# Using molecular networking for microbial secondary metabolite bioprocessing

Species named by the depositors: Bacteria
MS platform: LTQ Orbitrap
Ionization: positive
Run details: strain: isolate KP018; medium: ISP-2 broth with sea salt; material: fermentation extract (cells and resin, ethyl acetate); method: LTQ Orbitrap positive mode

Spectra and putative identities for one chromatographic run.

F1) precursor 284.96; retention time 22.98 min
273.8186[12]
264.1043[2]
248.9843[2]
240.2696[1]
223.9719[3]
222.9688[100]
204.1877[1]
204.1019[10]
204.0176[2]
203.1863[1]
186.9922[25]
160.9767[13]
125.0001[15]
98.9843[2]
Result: C6H12Cl3O4P, seen as [M+H]+. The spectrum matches Tris(2-chloroethyl) phosphate, O=P(OCCCl)(OCCCl)OCCCl (MSI level 2).
Peaks: 248.9843 C6H12Cl2O4P+ loss of HCl

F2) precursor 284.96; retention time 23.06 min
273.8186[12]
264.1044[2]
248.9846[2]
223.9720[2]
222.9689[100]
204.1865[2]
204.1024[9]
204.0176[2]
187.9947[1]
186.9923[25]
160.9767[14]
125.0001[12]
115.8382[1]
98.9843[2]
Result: Putatively Tris(2-chloroethyl) phosphate (C6H12Cl3O4P, [M+H]+): O=P(OCCCl)(OCCCl)OCCCl Stereochemistry is not determined.
Peaks: 248.9846 C6H12Cl2O4P+ loss of HCl

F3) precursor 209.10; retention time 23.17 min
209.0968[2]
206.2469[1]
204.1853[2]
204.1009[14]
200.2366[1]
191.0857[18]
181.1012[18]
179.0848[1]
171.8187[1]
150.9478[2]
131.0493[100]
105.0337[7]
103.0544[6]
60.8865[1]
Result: No confident match or formula.

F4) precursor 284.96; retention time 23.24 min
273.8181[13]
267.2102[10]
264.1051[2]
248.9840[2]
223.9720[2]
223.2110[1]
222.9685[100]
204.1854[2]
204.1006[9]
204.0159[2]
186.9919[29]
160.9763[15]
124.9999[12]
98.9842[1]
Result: Tris(2-chloroethyl) phosphate, C6H12Cl3O4P, [M+H]+, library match (level 2). SMILES O=P(OCCCl)(OCCCl)OCCCl Regioisomers cannot be ruled out by MS2.
Peaks: 248.9840 C6H12Cl2O4P+ loss of HCl

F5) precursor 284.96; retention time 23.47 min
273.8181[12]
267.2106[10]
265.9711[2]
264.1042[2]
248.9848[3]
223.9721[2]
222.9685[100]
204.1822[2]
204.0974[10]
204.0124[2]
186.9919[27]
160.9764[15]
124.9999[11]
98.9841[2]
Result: Neutral formula C6H12Cl3O4P ([M+H]+); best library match Tris(2-chloroethyl) phosphate, SMILES C(CCl)OP(=O)(OCCCl)OCCCl.
Peaks: 248.9848 C6H12Cl2O4P+ loss of HCl

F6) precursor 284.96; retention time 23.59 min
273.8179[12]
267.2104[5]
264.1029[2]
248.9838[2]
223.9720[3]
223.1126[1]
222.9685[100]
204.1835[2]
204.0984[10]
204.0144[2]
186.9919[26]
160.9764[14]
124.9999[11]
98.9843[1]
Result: Neutral formula C6H12Cl3O4P ([M+H]+); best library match Tris(2-chloroethyl) phosphate, SMILES O=P(OCCCl)(OCCCl)OCCCl. Regioisomers cannot be ruled out by MS2.
Peaks: 248.9838 C6H12Cl2O4P+ loss of HCl

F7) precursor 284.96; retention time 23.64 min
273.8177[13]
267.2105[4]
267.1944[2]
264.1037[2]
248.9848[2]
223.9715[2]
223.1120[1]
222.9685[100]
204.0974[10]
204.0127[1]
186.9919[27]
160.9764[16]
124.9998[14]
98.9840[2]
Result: [M+H]+ of Tris(2-chloroethyl) phosphate (C6H12Cl3O4P); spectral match. O=P(OCCCl)(OCCCl)OCCCl.
Peaks: 248.9848 C6H12Cl2O4P+ loss of HCl

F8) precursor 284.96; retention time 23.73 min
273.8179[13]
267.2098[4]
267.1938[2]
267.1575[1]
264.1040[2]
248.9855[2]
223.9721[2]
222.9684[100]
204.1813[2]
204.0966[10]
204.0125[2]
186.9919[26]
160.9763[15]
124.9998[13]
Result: Neutral formula C6H12Cl3O4P ([M+H]+); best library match Tris(2-chloroethyl) phosphate, SMILES O=P(OCCCl)(OCCCl)OCCCl.

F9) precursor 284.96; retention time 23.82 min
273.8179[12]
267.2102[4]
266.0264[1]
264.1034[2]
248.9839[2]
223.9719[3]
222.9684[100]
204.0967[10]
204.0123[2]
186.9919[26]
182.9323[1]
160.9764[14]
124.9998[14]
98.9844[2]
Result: Putatively Tris(2-chloroethyl) phosphate (C6H12Cl3O4P, [M+H]+): O=P(OCCCl)(OCCCl)OCCCl No standard was run, so an isomer is possible.
Peaks: 248.9839 C6H12Cl2O4P+ loss of HCl

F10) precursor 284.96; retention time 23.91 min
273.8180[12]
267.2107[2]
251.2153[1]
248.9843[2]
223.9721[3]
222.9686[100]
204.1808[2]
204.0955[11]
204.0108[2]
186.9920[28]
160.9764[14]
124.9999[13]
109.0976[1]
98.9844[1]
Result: Putatively Tris(2-chloroethyl) phosphate (C6H12Cl3O4P, [M+H]+): C(Cl)COP(=O)(OCCCl)OCCCl.
Peaks: 248.9843 C6H12Cl2O4P+ loss of HCl

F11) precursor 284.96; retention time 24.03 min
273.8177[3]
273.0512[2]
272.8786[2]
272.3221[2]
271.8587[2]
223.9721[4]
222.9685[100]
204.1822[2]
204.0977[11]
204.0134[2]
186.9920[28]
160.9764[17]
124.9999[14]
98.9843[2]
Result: C6H12Cl3O4P, seen as [M+H]+. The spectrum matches Tris(2-chloroethyl) phosphate, O=P(OCCCl)(OCCCl)OCCCl (MSI level 2).

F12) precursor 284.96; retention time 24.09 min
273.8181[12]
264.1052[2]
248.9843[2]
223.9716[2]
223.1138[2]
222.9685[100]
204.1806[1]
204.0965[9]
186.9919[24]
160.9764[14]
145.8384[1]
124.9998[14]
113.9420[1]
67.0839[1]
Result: [M+H]+, C6H12Cl3O4P, O=P(OCCCl)(OCCCl)OCCCl, Tris(2-chloroethyl) phosphate [level 2].
Peaks: 248.9843 C6H12Cl2O4P+ loss of HCl

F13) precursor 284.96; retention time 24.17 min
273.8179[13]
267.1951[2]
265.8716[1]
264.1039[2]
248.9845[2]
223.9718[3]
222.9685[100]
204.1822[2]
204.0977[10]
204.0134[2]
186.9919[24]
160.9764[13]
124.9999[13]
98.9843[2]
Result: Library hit: Tris(2-chloroethyl) phosphate; C6H12Cl3O4P; [M+H]+; O=P(OCCCl)(OCCCl)OCCCl.
Peaks: 248.9845 C6H12Cl2O4P+ loss of HCl

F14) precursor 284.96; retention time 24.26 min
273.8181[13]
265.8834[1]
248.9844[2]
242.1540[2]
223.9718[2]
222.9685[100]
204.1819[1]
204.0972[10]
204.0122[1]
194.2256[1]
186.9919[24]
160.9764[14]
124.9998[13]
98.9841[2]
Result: Tris(2-chloroethyl) phosphate, C6H12Cl3O4P, [M+H]+, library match (level 2). SMILES O=P(OCCCl)(OCCCl)OCCCl.
Peaks: 248.9844 C6H12Cl2O4P+ loss of HCl

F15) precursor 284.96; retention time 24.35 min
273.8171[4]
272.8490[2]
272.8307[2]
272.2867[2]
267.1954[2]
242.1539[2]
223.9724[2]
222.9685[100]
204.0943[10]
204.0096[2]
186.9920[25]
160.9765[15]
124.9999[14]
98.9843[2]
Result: [M+H]+ of Tris(2-chloroethyl) phosphate (C6H12Cl3O4P); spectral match. O=P(OCCCl)(OCCCl)OCCCl

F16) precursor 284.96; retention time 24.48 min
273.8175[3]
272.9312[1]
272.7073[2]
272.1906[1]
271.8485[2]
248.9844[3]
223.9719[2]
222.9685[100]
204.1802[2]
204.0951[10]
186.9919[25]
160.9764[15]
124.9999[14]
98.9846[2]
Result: Neutral formula C6H12Cl3O4P ([M+H]+); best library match Tris(2-chloroethyl) phosphate, SMILES O=P(OCCCl)(OCCCl)OCCCl.
Peaks: 248.9844 C6H12Cl2O4P+ loss of HCl

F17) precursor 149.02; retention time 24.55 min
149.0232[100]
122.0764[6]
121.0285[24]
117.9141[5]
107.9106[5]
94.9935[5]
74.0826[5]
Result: No annotation.

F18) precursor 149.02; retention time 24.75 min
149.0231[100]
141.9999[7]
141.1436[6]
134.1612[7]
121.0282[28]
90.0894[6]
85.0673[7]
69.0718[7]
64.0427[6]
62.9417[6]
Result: No annotation.

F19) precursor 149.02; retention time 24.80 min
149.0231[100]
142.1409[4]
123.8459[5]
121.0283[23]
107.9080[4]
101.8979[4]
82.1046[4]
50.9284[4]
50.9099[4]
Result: No confident match or formula.

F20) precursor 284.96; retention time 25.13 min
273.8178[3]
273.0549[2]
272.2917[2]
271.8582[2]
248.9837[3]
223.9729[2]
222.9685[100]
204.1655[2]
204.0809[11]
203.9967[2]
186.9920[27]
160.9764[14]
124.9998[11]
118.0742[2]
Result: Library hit: Tris(2-chloroethyl) phosphate; C6H12Cl3O4P; [M+H]+; O=P(OCCCl)(OCCCl)OCCCl.
Peaks: 248.9837 C6H12Cl2O4P+ loss of HCl

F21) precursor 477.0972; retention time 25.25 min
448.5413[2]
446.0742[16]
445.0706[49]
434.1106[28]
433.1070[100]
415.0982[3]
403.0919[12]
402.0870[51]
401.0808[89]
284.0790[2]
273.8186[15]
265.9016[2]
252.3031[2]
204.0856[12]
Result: No confident match or formula.

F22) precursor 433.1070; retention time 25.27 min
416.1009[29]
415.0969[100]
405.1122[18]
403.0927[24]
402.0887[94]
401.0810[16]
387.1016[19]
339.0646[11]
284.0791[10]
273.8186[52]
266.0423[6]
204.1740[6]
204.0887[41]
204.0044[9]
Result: No confident match or formula.

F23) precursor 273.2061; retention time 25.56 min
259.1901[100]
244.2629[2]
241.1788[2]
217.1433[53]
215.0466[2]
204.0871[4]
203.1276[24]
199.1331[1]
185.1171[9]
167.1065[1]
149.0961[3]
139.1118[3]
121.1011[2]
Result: Unassigned.

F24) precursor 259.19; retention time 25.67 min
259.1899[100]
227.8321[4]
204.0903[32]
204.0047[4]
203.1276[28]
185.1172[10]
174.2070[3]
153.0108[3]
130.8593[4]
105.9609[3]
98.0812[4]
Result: Unknown.

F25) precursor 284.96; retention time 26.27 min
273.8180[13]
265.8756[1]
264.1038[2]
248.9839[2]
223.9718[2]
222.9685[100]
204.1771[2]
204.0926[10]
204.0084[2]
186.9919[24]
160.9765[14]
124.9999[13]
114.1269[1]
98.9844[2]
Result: C6H12Cl3O4P, seen as [M+H]+. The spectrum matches Tris(2-chloroethyl) phosphate, O=P(OCCCl)(OCCCl)OCCCl (MSI level 2).
Peaks: 248.9839 C6H12Cl2O4P+ loss of HCl

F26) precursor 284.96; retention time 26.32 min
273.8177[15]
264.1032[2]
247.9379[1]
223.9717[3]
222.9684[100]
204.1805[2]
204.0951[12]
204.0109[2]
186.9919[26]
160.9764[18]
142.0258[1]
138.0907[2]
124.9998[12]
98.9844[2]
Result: Tris(2-chloroethyl) phosphate, C6H12Cl3O4P, [M+H]+, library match (level 2). SMILES O=P(OCCCl)(OCCCl)OCCCl

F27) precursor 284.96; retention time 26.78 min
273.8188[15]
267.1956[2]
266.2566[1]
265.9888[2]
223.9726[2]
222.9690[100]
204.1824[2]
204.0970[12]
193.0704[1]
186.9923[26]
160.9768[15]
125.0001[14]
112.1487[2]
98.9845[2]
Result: [M+H]+, C6H12Cl3O4P, O=P(OCCCl)(OCCCl)OCCCl, Tris(2-chloroethyl) phosphate [level 2]

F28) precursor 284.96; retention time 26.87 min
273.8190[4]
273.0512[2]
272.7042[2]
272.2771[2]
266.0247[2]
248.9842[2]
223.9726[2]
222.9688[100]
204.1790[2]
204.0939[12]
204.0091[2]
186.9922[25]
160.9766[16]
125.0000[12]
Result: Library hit: Tris(2-chloroethyl) phosphate; C6H12Cl3O4P; [M+H]+; O=P(OCCCl)(OCCCl)OCCCl. No standard was run, so an isomer is possible.
Peaks: 248.9842 C6H12Cl2O4P+ loss of HCl

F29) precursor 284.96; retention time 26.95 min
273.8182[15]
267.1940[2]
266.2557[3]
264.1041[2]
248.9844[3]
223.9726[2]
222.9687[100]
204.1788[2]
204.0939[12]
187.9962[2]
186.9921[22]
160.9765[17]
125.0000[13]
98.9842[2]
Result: Neutral formula C6H12Cl3O4P ([M+H]+); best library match Tris(2-chloroethyl) phosphate, SMILES O=P(OCCCl)(OCCCl)OCCCl. No standard was run, so an isomer is possible.
Peaks: 248.9844 C6H12Cl2O4P+ loss of HCl

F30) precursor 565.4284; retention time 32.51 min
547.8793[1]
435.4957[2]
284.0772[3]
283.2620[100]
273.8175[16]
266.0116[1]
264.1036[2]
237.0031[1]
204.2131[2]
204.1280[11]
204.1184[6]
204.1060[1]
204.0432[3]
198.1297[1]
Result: Unassigned.
